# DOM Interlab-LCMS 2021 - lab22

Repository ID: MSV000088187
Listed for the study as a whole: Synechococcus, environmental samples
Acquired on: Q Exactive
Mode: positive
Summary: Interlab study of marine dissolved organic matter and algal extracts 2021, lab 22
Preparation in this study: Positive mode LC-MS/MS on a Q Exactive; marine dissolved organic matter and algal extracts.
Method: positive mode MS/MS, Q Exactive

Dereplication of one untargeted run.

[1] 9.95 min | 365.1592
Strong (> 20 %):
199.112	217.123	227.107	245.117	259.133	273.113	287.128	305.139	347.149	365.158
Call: C19H25O7+; most likely C19H24O7 as [M+H]+. No structure assigned. Estimated probability 0.84.
Assigned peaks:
365.158 = precursor
347.149 = C19H23O6+ loss of H2O
305.139 = C17H21O5+ loss of C2H4O2
287.128 = C17H19O4+ loss of C2H6O3
273.113 = C16H17O4+ loss of C3H8O3
259.133 = C16H19O3+
245.117 = C15H17O3+
227.107 = C15H15O2+
217.123 = C14H17O2+
199.112 = C14H15O+

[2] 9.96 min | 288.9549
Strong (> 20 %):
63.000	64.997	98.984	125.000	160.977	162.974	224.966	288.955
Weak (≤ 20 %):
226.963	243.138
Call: No confident match or formula.

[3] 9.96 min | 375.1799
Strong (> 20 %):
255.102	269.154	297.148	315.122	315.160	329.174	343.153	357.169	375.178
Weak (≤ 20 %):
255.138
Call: Unknown.

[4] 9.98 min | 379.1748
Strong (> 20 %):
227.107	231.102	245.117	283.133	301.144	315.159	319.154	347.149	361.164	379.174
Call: C20H27O7+; most likely C20H26O7 as [M+H]+. No structure assigned. Estimated probability 0.91.
Assigned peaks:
379.174 = precursor
361.164 = C20H25O6+ loss of H2O
347.149 = C19H23O6+ loss of CH4O
319.154 = C18H23O5+ loss of C2H4O2
315.159 = C19H23O4+ loss of CH2O2 + H2O
301.144 = C18H21O4+ loss of C2H6O3
283.133 = C18H19O3+ loss of C2H8O4
245.117 = C15H17O3+
231.102 = C14H15O3+
227.107 = C15H15O2+
Ranked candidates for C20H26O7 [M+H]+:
COC(=O)CC1OC(=O)C=C2C3(C)CCCC(C)(C(C)=O)C3C(O)C3OC213 15%
something else 85%

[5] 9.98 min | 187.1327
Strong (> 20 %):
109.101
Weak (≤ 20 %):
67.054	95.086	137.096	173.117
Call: C10H19O3+; most likely C10H18O3 as [M+H]+. No structure assigned. Estimated probability 0.96.
Assigned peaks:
173.117 = C9H17O3+ loss of CH2
137.096 = C9H13O+ loss of CH6O2
109.101 = C8H13+ loss of C2H6O3
95.086 = C7H11+ loss of C3H8O3
67.054 = C5H7+
Ranked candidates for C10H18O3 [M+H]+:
Methyl 9-oxononanoate, COC(=O)CCCCCCCC=O 33%
something else 67%

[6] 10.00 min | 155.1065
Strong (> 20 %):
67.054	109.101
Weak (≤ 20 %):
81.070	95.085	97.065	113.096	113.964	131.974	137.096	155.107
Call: C9H15O2+; most likely C9H14O2 as [M+H]+. No structure assigned. Estimated probability 0.90.
Assigned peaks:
155.107 = precursor
137.096 = C9H13O+ loss of H2O
113.096 = C7H13O+ loss of C2H2O
109.101 = C8H13+ loss of CH2O2
97.065 = C6H9O+ loss of C3H6O
95.085 = C7H11+ loss of C2H4O2
81.070 = C6H9+ loss of C3H6O2
67.054 = C5H7+ loss of C4H8O2

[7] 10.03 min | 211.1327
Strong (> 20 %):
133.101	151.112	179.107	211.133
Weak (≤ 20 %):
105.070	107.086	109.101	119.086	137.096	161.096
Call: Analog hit: Methyl jasmonate | CCC=CCC1C(=O)CCC1CC(=O)OC | [M+H]+ | delta -14.0157 | -CH2. Formula C12H18O3, [M+H]+. Likely change: one CH2 fewer (demethylated form or lower homolog). The scaffold is a hypothesis.
Assigned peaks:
211.133 = precursor
179.107 = C11H15O2+ loss of CH4O
161.096 = C11H13O+ loss of CH6O2
151.112 = C10H15O+ loss of C2H4O2
137.096 = C9H13O+ loss of C3H6O2
133.101 = C10H13+ loss of C2H6O3
119.086 = C9H11+ loss of C3H8O3
109.101 = C8H13+
107.086 = C8H11+
105.070 = C8H9+

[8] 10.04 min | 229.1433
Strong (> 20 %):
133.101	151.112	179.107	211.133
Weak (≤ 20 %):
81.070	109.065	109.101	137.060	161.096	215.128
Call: C12H21O4+; most likely C12H20O4 as [M+H]+. No structure assigned. Estimated probability 0.97.
Assigned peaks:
215.128 = C11H19O4+ loss of CH2
211.133 = C12H19O3+ loss of H2O
179.107 = C11H15O2+ loss of CH6O2
161.096 = C11H13O+ loss of CH8O3
151.112 = C10H15O+ loss of C2H6O3
133.101 = C10H13+ loss of C2H8O4
109.101 = C8H13+
109.065 = C7H9O+
81.070 = C6H9+

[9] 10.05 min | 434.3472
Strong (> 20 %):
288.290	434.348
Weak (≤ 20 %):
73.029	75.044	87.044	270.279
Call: The ion is C23H48NO6+. Estimated probability 0.96.
Assigned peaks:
434.348 = precursor
288.290 = C17H38NO2+
270.279 = C17H36NO+
87.044 = C4H7O2+
75.044 = C3H7O2+
73.029 = C3H5O2+

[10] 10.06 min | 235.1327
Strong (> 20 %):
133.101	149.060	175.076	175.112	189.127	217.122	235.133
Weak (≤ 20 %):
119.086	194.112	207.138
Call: The ion is C14H19O3+. Estimated probability 1.00.
Assigned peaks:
235.133 = precursor
217.122 = C14H17O2+ loss of H2O
207.138 = C13H19O2+ loss of CO
189.127 = C13H17O+ loss of CH2O2
175.112 = C12H15O+ loss of C2H4O2
175.076 = C11H11O2+ loss of C3H8O
149.060 = C9H9O2+ loss of C5H10O
133.101 = C10H13+
119.086 = C9H11+

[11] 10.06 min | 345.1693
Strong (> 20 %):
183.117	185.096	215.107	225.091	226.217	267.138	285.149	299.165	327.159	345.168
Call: The ion is C20H25O5+. Estimated probability 1.00.
Assigned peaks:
345.168 = precursor
327.159 = C20H23O4+ loss of H2O
299.165 = C19H23O3+ loss of CH2O2
285.149 = C18H21O3+ loss of C2H4O2
267.138 = C18H19O2+ loss of C2H6O3
225.091 = C15H13O2+
215.107 = C14H15O2+
185.096 = C13H13O+
183.117 = C14H15+

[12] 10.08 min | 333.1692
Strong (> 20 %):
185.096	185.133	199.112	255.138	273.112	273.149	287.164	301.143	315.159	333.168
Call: The ion is C19H25O5+. Estimated probability 1.00.
Assigned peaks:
333.168 = precursor
315.159 = C19H23O4+ loss of H2O
301.143 = C18H21O4+ loss of CH4O
287.164 = C18H23O3+ loss of CH2O2
273.149 = C17H21O3+ loss of C2H4O2
273.112 = C16H17O4+ loss of C3H8O
255.138 = C17H19O2+ loss of C2H6O3
199.112 = C14H15O+
185.133 = C14H17+
185.096 = C13H13O+

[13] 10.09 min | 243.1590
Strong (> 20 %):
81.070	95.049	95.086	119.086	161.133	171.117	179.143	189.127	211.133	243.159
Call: The ion is C13H23O4+. Class: Fatty Acyls. Estimated probability 1.00.
Assigned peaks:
243.159 = precursor
211.133 = C12H19O3+ loss of CH4O
189.127 = C13H17O+ loss of 3 H2O
179.143 = C12H19O+ loss of CH2O2 + H2O
171.117 = C13H15+ loss of H8O4
161.133 = C12H17+ loss of CH6O4
119.086 = C9H11+
95.086 = C7H11+
95.049 = C6H7O+
81.070 = C6H9+

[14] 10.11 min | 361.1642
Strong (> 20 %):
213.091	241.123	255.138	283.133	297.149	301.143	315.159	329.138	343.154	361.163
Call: The ion is C20H25O6+. Estimated probability 1.00.
Assigned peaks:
361.163 = precursor
343.154 = C20H23O5+ loss of H2O
329.138 = C19H21O5+ loss of CH4O
315.159 = C19H23O4+ loss of CH2O2
301.143 = C18H21O4+ loss of C2H4O2
297.149 = C19H21O3+ loss of CH2O2 + H2O
283.133 = C18H19O3+ loss of C2H6O3
255.138 = C17H19O2+
241.123 = C16H17O2+
213.091 = C14H13O2+

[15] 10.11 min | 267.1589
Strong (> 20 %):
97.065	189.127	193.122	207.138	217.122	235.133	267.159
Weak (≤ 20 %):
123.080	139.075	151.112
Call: The ion is C15H23O4+. Estimated probability 1.00.
Assigned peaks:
267.159 = precursor
235.133 = C14H19O3+ loss of CH4O
217.122 = C14H17O2+ loss of CH6O2
207.138 = C13H19O2+ loss of C2H4O2
193.122 = C12H17O2+ loss of C3H6O2
189.127 = C13H17O+ loss of C2H6O3
151.112 = C10H15O+
139.075 = C8H11O2+
123.080 = C8H11O+
97.065 = C6H9O+

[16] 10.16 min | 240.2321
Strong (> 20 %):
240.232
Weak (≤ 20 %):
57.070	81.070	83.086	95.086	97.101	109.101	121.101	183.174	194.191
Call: The ion is C15H30NO+. Estimated probability 0.98.
Assigned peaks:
240.232 = precursor
194.191 = C13H24N+ loss of C2H6O
183.174 = C12H23O+ loss of C3H7N
121.101 = C9H13+
109.101 = C8H13+
97.101 = C7H13+
95.086 = C7H11+
83.086 = C6H11+
81.070 = C6H9+
57.070 = C4H9+

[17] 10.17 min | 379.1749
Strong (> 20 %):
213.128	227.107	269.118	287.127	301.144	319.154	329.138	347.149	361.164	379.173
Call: No annotation.

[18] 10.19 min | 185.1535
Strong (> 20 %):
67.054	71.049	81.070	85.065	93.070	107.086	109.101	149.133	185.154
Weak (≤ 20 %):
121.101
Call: C11H21O2+; most likely C11H20O2 as [M+H]+. No structure assigned. Estimated probability 0.93.
Assigned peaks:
185.154 = precursor
149.133 = C11H17+ loss of 2 H2O
121.101 = C9H13+ loss of C2H8O2
109.101 = C8H13+ loss of C3H8O2
107.086 = C8H11+ loss of C3H10O2
93.070 = C7H9+ loss of C4H12O2
85.065 = C5H9O+
81.070 = C6H9+
71.049 = C4H7O+
67.054 = C5H7+

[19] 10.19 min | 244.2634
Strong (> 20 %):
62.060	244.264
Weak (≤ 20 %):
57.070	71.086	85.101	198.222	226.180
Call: C15H34NO+; most likely C15H33NO as [M+H]+. No structure assigned. Estimated probability 0.98.
Assigned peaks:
244.264 = precursor
198.222 = C13H28N+ loss of C2H6O
85.101 = C6H13+
71.086 = C5H11+
62.060 = C2H8NO+
57.070 = C4H9+
Ranked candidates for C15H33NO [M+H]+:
2-(tridecan-2-ylamino)ethanol, CCCCCCCCCCCC(C)NCCO 16%
something else 84%

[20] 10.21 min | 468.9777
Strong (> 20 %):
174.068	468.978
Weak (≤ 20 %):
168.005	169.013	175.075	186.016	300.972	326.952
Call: No annotation.

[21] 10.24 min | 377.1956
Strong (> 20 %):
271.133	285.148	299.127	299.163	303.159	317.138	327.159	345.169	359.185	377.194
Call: The ion is C21H29O6+. Estimated probability 0.99.
Assigned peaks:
377.194 = precursor
359.185 = C21H27O5+ loss of H2O
345.169 = C20H25O5+ loss of CH4O
327.159 = C20H23O4+ loss of CH6O2
317.138 = C18H21O5+ loss of C3H8O
303.159 = C18H23O4+ loss of C3H6O2
299.163 = C19H23O3+ loss of C2H6O3
299.127 = C18H19O4+ loss of C3H10O2
285.148 = C18H21O3+ loss of C3H8O3
271.133 = C17H19O3+

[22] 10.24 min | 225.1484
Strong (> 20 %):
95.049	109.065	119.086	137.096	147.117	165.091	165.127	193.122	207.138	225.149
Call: The ion is C13H21O3+. Estimated probability 1.00.
Assigned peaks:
225.149 = precursor
207.138 = C13H19O2+ loss of H2O
193.122 = C12H17O2+ loss of CH4O
165.127 = C11H17O+ loss of C2H4O2
165.091 = C10H13O2+ loss of C3H8O
147.117 = C11H15+ loss of C2H6O3
137.096 = C9H13O+ loss of C4H8O2
119.086 = C9H11+
109.065 = C7H9O+
95.049 = C6H7O+

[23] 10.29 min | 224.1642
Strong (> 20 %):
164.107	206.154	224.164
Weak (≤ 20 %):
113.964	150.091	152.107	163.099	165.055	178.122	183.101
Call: C13H22NO2+; most likely C13H21NO2 as [M+H]+. No structure assigned. Estimated probability 0.85.
Assigned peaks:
224.164 = precursor
206.154 = C13H20NO+ loss of H2O
178.122 = C11H16NO+ loss of C2H6O
164.107 = C10H14NO+ loss of C3H8O
152.107 = C9H14NO+ loss of C4H8O
150.091 = C9H12NO+ loss of C4H10O

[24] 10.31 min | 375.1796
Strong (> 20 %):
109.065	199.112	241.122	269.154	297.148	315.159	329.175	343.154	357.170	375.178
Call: The ion is C21H27O6+. Estimated probability 0.99.
Assigned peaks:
375.178 = precursor
357.170 = C21H25O5+ loss of H2O
343.154 = C20H23O5+ loss of CH4O
329.175 = C20H25O4+ loss of CH2O2
315.159 = C19H23O4+ loss of C2H4O2
297.148 = C19H21O3+ loss of C2H6O3
269.154 = C18H21O2+
241.122 = C16H17O2+
199.112 = C14H15O+
109.065 = C7H9O+

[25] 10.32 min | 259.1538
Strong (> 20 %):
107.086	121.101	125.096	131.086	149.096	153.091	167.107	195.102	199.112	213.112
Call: C13H23O5+; most likely C13H22O5 as [M+H]+. No structure assigned. Estimated probability 0.97.
Assigned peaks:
213.112 = C11H17O4+ loss of C2H6O
195.102 = C11H15O3+ loss of C2H8O2
167.107 = C10H15O2+ loss of C3H8O3
153.091 = C9H13O2+
149.096 = C10H13O+
131.086 = C10H11+
125.096 = C8H13O+
121.101 = C9H13+
107.086 = C8H11+

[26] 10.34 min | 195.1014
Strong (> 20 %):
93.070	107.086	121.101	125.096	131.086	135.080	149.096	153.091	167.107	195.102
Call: The ion is C11H15O3+. Estimated probability 1.00. May be an in-source fragment of 25.
Assigned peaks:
195.102 = precursor
167.107 = C10H15O2+ loss of CO
153.091 = C9H13O2+ loss of C2H2O
149.096 = C10H13O+ loss of CH2O2
135.080 = C9H11O+ loss of C2H4O2
131.086 = C10H11+ loss of CH2O2 + H2O
125.096 = C8H13O+ loss of C3H2O2
121.101 = C9H13+ loss of C2H2O3
107.086 = C8H11+ loss of C3H4O3
93.070 = C7H9+

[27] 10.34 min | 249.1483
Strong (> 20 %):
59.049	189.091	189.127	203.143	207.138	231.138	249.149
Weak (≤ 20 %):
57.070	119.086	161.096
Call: The ion is C15H21O3+. Estimated probability 1.00.
Assigned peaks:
249.149 = precursor
231.138 = C15H19O2+ loss of H2O
207.138 = C13H19O2+ loss of C2H2O
203.143 = C14H19O+ loss of CH2O2
189.127 = C13H17O+ loss of C2H4O2
189.091 = C12H13O2+ loss of C3H8O
161.096 = C11H13O+ loss of C4H8O2
119.086 = C9H11+
59.049 = C3H7O+
57.070 = C4H9+

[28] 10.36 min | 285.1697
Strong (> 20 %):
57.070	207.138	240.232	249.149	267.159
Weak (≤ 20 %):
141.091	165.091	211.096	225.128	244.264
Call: The ion is C15H25O5+. Estimated probability 1.00.
Assigned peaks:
267.159 = C15H23O4+ loss of H2O
249.149 = C15H21O3+ loss of 2 H2O
211.096 = C11H15O4+ loss of C4H10O
207.138 = C13H19O2+ loss of C2H6O3
165.091 = C10H13O2+
141.091 = C8H13O2+
57.070 = C4H9+

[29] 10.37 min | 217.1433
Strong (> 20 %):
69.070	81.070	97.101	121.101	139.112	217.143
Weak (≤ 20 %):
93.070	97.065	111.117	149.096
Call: [M+H]+ of 10-Methoxy-10-oxodecanoic acid (C11H20O4); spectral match. OC(=O)CCCCCCCCC(=O)OC Lipid shorthand: FA 10:1;O2 methyl ester. A positional isomer or stereoisomer could give the same spectrum. Class: Hydroxy acids and derivatives.
Assigned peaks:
217.143 = precursor
149.096 = C10H13O+ loss of CH8O3
139.112 = C9H15O+ loss of C2H6O3
121.101 = C9H13+ loss of C2H8O4
111.117 = C8H15+
97.101 = C7H13+
97.065 = C6H9O+
93.070 = C7H9+
81.070 = C6H9+
69.070 = C5H9+

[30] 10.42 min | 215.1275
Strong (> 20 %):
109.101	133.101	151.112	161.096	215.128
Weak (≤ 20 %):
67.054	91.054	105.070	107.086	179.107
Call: Level 3: C11H18O4 | [M+H]+ | 2-Undecenedioic acid or isomer | O=C(O)C=CCCCCCCCC(=O)O. (Lipids and lipid-like molecules / Fatty Acyls).
Assigned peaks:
215.128 = precursor
151.112 = C10H15O+ loss of CH2O2 + H2O
133.101 = C10H13+ loss of CH6O4
109.101 = C8H13+
107.086 = C8H11+
105.070 = C8H9+
91.054 = C7H7+
